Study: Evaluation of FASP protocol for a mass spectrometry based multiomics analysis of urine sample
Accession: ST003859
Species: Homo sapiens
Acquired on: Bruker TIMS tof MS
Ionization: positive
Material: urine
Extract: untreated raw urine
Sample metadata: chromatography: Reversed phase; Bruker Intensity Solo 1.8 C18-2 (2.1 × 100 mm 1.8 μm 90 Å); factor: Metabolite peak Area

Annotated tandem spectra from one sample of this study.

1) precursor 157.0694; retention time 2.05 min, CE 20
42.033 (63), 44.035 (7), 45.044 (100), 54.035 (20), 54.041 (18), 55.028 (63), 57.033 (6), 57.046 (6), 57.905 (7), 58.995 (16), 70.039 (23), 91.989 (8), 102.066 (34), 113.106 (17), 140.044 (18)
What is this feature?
Level 4: C5H9N4O2+.
Fragment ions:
- m/z 42.033 C2H4N+ loss of C3H5N3O2
- m/z 54.035 C3H4N+ loss of C2H5N3O2
- m/z 55.028 C2H3N2+ loss of C3H6N2O2
- m/z 57.046 C2H5N2+ loss of C3H4N2O2
- m/z 102.066 C3H8N3O+ loss of C2HNO
- m/z 140.044 C5H6N3O2+ loss of NH3

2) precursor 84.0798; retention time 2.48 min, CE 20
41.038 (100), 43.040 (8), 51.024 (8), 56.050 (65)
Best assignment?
Ion formula C5H10N+; adduct and structure open. (p = 0.95).
Fragment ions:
- m/z 41.038 C3H5+ loss of C2H5N
- m/z 56.050 C3H6N+ loss of C2H4
Structure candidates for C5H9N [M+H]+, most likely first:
- Pentanenitrile, CCCCC#N: 0.35
- 1,2,3,6-Tetrahydropyridine, C1=CCNCC1: 0.09
- 2-Methylbutyronitrile, CCC(C)C#N: 0.05
- something else: 0.51

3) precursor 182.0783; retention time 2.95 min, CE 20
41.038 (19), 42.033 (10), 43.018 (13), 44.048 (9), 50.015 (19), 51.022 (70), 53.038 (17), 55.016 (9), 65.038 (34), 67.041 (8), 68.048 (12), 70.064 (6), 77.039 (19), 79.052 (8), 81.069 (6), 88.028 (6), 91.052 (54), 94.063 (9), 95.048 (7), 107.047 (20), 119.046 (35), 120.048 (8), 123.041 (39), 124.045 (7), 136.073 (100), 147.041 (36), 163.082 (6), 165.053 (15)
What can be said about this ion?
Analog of Metyrosine (CC(N)(Cc1ccc(O)cc1)C(=O)O); mass difference -14.0157, -CH2. Likely C9H11NO3, observed as [M+H]+. Treat the relationship as a lead only.
Fragment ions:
- m/z 41.038 C3H5+ loss of C6H7NO3
- m/z 42.033 C2H4N+ loss of C7H8O3
- m/z 43.018 C2H3O+ loss of C7H9NO2
- m/z 51.022 C4H3+ loss of C5H9NO3
- m/z 53.038 C4H5+ loss of C5H7NO3
- m/z 55.016 C3H3O+ loss of C6H9NO2
- m/z 65.038 C5H5+ loss of C4H7NO3
- m/z 77.039 C6H5+ loss of C3H7NO3
- m/z 79.052 C6H7+ loss of C3H5NO3
- m/z 91.052 C7H7+ loss of C2H5NO3
- m/z 95.048 C6H7O+ loss of C3H5NO2
- m/z 107.047 C7H7O+ loss of C2H5NO2
- m/z 136.073 C8H10NO+ loss of CH2O2
- m/z 165.053 C9H9O3+ loss of NH3

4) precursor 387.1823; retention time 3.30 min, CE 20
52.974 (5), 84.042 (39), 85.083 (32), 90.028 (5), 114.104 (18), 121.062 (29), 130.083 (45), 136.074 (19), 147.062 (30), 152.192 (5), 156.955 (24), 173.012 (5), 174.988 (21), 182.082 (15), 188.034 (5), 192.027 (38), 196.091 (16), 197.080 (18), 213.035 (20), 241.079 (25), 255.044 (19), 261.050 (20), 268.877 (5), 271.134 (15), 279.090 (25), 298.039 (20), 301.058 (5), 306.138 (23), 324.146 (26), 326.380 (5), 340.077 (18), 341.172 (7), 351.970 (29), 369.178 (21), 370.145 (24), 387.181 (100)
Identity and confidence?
No confident match or formula.
